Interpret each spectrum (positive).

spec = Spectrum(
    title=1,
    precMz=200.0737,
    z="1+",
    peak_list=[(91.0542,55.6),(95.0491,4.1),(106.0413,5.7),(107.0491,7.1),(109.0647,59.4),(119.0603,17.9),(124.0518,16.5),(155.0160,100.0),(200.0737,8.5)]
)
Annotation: Ion formula C9H14NO2S+; adduct and structure open. Observed at 4.9 min.
Peak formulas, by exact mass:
91.0542: C7H7+ (loss of C2H7NO2S)
95.0491: C6H7O+ (loss of C3H7NOS)
107.0491: C7H7O+ (loss of C2H7NOS)
109.0647: C7H9O+ (loss of C2H5NOS)
124.0518: C7H8O2+•
155.0160: C7H7O2S+ (loss of C2H7N)
200.0737: C9H14NO2S+ (precursor)

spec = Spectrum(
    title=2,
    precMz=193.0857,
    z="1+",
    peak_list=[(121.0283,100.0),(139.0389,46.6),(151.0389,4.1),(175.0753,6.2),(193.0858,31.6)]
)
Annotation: Ion formula C11H13O3+; adduct and structure open. Observed at 5.2 min.
Peak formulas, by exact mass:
121.0283: C7H5O2+ (loss of C4H8O)
139.0389: C7H7O3+ (loss of C4H6)
151.0389: C8H7O3+ (loss of C3H6)
175.0753: C11H11O2+ (loss of H2O)
193.0858: C11H13O3+ (precursor)

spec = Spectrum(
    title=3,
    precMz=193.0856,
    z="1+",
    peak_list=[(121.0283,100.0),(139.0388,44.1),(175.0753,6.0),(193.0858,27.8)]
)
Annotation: Ion formula C11H13O3+; adduct and structure open. Observed at 4.9 min.
Peak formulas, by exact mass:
121.0283: C7H5O2+ (loss of C4H8O)
139.0388: C7H7O3+ (loss of C4H6)
175.0753: C11H11O2+ (loss of H2O)
193.0858: C11H13O3+ (precursor)

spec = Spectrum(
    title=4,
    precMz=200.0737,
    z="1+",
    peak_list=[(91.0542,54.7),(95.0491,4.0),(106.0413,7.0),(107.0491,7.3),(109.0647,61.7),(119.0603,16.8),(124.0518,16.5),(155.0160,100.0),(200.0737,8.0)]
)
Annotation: Ion formula C9H14NO2S+; adduct and structure open. Likely class: Benzene and substituted derivatives. Observed at 5.0 min.
Peak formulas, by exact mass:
91.0542: C7H7+ (loss of C2H7NO2S)
95.0491: C6H7O+ (loss of C3H7NOS)
107.0491: C7H7O+ (loss of C2H7NOS)
109.0647: C7H9O+ (loss of C2H5NOS)
124.0518: C7H8O2+•
155.0160: C7H7O2S+ (loss of C2H7N)
200.0737: C9H14NO2S+ (precursor)

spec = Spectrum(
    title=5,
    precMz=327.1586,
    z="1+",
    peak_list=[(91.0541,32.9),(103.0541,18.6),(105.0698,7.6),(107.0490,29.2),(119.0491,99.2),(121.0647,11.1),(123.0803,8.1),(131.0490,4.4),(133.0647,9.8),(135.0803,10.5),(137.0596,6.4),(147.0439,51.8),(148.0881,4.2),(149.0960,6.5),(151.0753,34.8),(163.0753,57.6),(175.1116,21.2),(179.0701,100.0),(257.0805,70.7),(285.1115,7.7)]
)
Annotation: Ion formula C20H23O4+; adduct and structure open. Observed at 5.2 min.
Peak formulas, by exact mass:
91.0541: C7H7+
103.0541: C8H7+
105.0698: C8H9+
107.0490: C7H7O+
119.0491: C8H7O+
121.0647: C8H9O+
123.0803: C8H11O+
131.0490: C9H7O+ (loss of C11H16O3)
133.0647: C9H9O+ (loss of C11H14O3)
135.0803: C9H11O+ (loss of C11H12O3)
137.0596: C8H9O2+ (loss of C12H14O2)
147.0439: C9H7O2+ (loss of C11H16O2)
149.0960: C10H13O+ (loss of C10H10O3)
151.0753: C9H11O2+ (loss of C11H12O2)
163.0753: C10H11O2+ (loss of C10H12O2)
175.1116: C12H15O+ (loss of C8H8O3)
179.0701: C10H11O3+ (loss of C10H12O)
257.0805: C15H13O4+ (loss of C5H10)
285.1115: C17H17O4+ (loss of C3H6)

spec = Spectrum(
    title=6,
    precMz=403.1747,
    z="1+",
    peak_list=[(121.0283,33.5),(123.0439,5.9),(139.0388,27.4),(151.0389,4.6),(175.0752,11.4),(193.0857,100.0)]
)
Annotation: C22H27O7+; most likely C22H26O7 as [M+H]+. No structure assigned. Observed at 4.9 min.
Peak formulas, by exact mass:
121.0283: C7H5O2+
123.0439: C7H7O2+
139.0388: C7H7O3+
151.0389: C8H7O3+
175.0752: C11H11O2+
193.0857: C11H13O3+

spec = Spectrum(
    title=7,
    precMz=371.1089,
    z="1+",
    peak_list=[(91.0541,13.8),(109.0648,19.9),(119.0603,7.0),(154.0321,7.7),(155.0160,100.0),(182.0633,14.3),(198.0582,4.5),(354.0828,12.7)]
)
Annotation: Ion formula C16H23N2O4S2+; adduct and structure open. Observed at 5.1 min.
Peak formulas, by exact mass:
91.0541: C7H7+
109.0648: C7H9O+
119.0603: C7H7N2+
154.0321: C7H8NOS+
155.0160: C7H7O2S+
182.0633: C9H12NOS+ (loss of C7H11NO3S)
198.0582: C9H12NO2S+ (loss of C7H11NO2S)
354.0828: C16H20NO4S2+ (loss of NH3)

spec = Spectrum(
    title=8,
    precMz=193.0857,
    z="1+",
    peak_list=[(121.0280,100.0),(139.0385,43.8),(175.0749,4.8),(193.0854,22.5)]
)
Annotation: Ion formula C11H13O3+; adduct and structure open. Observed at 5.1 min.
Peak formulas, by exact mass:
121.0280: C7H5O2+ (loss of C4H8O)
139.0385: C7H7O3+ (loss of C4H6)
175.0749: C11H11O2+ (loss of H2O)
193.0854: C11H13O3+ (precursor)

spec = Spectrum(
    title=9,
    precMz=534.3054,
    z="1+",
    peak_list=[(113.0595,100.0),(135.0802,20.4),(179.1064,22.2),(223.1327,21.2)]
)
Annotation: Ion formula probably C29H44NO8+. Observed at 4.9 min.
Peak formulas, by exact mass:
113.0595: C6H9O2+
135.0802: C9H11O+
179.1064: C11H15O2+
223.1327: C13H19O3+

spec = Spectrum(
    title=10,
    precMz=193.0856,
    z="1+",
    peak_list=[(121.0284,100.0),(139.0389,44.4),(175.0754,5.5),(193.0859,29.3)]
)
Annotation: Ion formula C11H13O3+; adduct and structure open. Observed at 5.0 min.
Peak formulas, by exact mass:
121.0284: C7H5O2+ (loss of C4H8O)
139.0389: C7H7O3+ (loss of C4H6)
175.0754: C11H11O2+ (loss of H2O)
193.0859: C11H13O3+ (precursor)

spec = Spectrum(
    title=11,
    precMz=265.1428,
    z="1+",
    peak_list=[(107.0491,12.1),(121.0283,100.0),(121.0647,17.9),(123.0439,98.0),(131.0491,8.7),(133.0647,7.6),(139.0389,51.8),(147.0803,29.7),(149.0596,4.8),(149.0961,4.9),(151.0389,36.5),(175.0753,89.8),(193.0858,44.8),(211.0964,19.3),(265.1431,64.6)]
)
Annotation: Ion formula C15H21O4+; adduct and structure open. Observed at 4.9 min.
Peak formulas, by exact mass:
107.0491: C7H7O+ (loss of C8H14O3)
121.0283: C7H5O2+ (loss of C8H16O2)
121.0647: C8H9O+ (loss of C7H12O3)
123.0439: C7H7O2+ (loss of C8H14O2)
131.0491: C9H7O+ (loss of C6H14O3)
133.0647: C9H9O+ (loss of C6H12O3)
139.0389: C7H7O3+ (loss of C8H14O)
147.0803: C10H11O+ (loss of C5H10O3)
149.0596: C9H9O2+ (loss of C6H12O2)
149.0961: C10H13O+ (loss of C5H8O3)
151.0389: C8H7O3+ (loss of C7H14O)
175.0753: C11H11O2+ (loss of C4H10O2)
193.0858: C11H13O3+ (loss of C4H8O)
211.0964: C11H15O4+ (loss of C4H6)
265.1431: C15H21O4+ (precursor)

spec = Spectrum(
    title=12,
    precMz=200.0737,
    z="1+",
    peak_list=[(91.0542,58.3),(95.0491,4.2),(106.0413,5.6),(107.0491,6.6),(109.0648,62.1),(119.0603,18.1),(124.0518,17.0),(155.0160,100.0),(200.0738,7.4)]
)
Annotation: Ion formula C9H14NO2S+; adduct and structure open. Observed at 5.1 min.
Peak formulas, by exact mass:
91.0542: C7H7+ (loss of C2H7NO2S)
95.0491: C6H7O+ (loss of C3H7NOS)
107.0491: C7H7O+ (loss of C2H7NOS)
109.0648: C7H9O+ (loss of C2H5NOS)
124.0518: C7H8O2+•
155.0160: C7H7O2S+ (loss of C2H7N)
200.0738: C9H14NO2S+ (precursor)

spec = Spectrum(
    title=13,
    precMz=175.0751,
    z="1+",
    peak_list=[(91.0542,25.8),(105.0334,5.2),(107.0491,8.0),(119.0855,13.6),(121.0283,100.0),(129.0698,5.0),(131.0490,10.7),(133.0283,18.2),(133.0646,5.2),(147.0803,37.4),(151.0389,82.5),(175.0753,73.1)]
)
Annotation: Ion formula C11H11O2+; adduct and structure open. Possibly formed in the source. Observed at 5.1 min.
Peak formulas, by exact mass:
91.0542: C7H7+ (loss of C4H4O2)
105.0334: C7H5O+ (loss of C4H6O)
107.0491: C7H7O+ (loss of C4H4O)
119.0855: C9H11+ (loss of C2O2)
121.0283: C7H5O2+ (loss of C4H6)
129.0698: C10H9+ (loss of CH2O2)
131.0490: C9H7O+ (loss of C2H4O)
133.0283: C8H5O2+ (loss of C3H6)
133.0646: C9H9O+ (loss of C2H2O)
147.0803: C10H11O+ (loss of CO)
175.0753: C11H11O2+ (precursor)

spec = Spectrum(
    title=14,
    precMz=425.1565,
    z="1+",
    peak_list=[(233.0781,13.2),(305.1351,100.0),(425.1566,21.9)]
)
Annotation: C22H26NaO7+; most likely C22H26O7 as [M+Na]+. No structure assigned. Likely class: Benzene and substituted derivatives. Observed at 4.9 min.
Peak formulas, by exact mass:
233.0781: C11H14NaO4+ (loss of C11H12O3)
305.1351: C15H22NaO5+ (loss of C7H4O2)
425.1566: C22H26NaO7+ (precursor)

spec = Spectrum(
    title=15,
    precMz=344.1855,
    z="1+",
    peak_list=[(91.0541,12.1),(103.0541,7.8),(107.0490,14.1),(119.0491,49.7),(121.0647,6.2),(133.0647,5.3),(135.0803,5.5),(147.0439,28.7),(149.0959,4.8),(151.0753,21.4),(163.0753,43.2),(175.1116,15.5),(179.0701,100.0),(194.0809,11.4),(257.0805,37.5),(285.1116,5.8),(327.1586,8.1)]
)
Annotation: Ion formula C20H26NO4+; adduct and structure open. Observed at 5.2 min.
Peak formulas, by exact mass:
91.0541: C7H7+
103.0541: C8H7+
107.0490: C7H7O+
119.0491: C8H7O+
121.0647: C8H9O+
133.0647: C9H9O+
135.0803: C9H11O+
147.0439: C9H7O2+ (loss of C11H19NO2)
149.0959: C10H13O+ (loss of C10H13NO3)
151.0753: C9H11O2+ (loss of C11H15NO2)
163.0753: C10H11O2+ (loss of C10H15NO2)
175.1116: C12H15O+ (loss of C8H11NO3)
179.0701: C10H11O3+ (loss of C10H15NO)
194.0809: C10H12NO3+ (loss of C10H14O)
257.0805: C15H13O4+ (loss of C5H13N)
285.1116: C17H17O4+ (loss of C3H9N)
327.1586: C20H23O4+ (loss of NH3)

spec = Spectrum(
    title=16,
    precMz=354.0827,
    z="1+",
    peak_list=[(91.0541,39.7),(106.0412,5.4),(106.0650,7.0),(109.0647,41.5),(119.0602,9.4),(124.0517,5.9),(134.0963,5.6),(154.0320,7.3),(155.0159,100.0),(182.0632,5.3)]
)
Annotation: Ion formula C16H20NO4S2+; adduct and structure open. Observed at 5.0 min.
Peak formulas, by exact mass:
91.0541: C7H7+
106.0650: C7H8N+
109.0647: C7H9O+
134.0963: C9H12N+
154.0320: C7H8NOS+
155.0159: C7H7O2S+ (loss of C9H13NO2S)
182.0632: C9H12NOS+ (loss of C7H8O3S)

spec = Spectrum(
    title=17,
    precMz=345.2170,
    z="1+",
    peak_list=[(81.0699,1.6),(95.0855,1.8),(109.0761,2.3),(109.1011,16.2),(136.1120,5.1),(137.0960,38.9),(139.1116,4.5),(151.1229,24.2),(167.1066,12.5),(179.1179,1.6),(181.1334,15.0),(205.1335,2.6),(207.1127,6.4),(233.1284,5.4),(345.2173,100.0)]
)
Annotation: Ion formula C20H29N2O3+; adduct and structure open. Observed at 4.9 min.
Peak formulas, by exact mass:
81.0699: C6H9+
95.0855: C7H11+
109.0761: C6H9N2+
109.1011: C8H13+
136.1120: C9H14N+
137.0960: C9H13O+
139.1116: C9H15O+
151.1229: C9H15N2+ (loss of C11H14O3)
167.1066: C10H15O2+ (loss of C10H14N2O)
179.1179: C10H15N2O+ (loss of C10H14O2)
181.1334: C10H17N2O+ (loss of C10H12O2)
205.1335: C12H17N2O+ (loss of C8H12O2)
207.1127: C11H15N2O2+ (loss of C9H14O)
233.1284: C13H17N2O2+ (loss of C7H12O)
345.2173: C20H29N2O3+ (precursor)

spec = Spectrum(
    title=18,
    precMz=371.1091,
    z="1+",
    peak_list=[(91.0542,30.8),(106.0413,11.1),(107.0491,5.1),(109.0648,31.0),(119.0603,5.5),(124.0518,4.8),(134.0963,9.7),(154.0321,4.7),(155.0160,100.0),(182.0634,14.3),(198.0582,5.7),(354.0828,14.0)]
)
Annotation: Ion formula C16H23N2O4S2+; adduct and structure open. Likely class: Benzene and substituted derivatives. Observed at 5.0 min.
Peak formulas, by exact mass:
91.0542: C7H7+
106.0413: C7H6O+•
107.0491: C7H7O+
109.0648: C7H9O+
119.0603: C7H7N2+
134.0963: C9H12N+
154.0321: C7H8NOS+
155.0160: C7H7O2S+
182.0634: C9H12NOS+ (loss of C7H11NO3S)
198.0582: C9H12NO2S+ (loss of C7H11NO2S)
354.0828: C16H20NO4S2+ (loss of NH3)

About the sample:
Organism or sample type: Homo sapiens
Mass spectrometer: Q Exactive
Run details: clinical group: no disease reported; extract: methanol-water (1:1); material: tooth powder; method: C18 reverse phase, ESI positive, Q Exactive
Dataset: phase2 1000 teeth
